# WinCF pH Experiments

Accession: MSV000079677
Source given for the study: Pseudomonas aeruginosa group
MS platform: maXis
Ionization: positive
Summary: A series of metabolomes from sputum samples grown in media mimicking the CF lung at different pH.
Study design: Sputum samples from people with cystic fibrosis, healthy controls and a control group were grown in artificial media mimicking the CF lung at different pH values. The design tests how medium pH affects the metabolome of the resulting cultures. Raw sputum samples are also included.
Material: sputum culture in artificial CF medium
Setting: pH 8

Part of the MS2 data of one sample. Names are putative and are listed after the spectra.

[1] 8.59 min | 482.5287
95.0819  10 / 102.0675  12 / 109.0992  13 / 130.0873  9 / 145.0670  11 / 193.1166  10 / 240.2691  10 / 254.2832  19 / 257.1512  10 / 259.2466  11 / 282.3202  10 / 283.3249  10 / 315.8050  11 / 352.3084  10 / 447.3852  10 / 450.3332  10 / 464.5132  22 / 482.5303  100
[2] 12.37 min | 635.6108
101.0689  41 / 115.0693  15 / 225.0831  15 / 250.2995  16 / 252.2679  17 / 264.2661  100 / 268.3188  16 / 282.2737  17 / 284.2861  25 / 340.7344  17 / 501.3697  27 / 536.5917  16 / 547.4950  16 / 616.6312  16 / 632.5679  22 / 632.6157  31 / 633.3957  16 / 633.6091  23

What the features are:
1 (482.5287): Unassigned.
2 (635.6108): Unassigned.
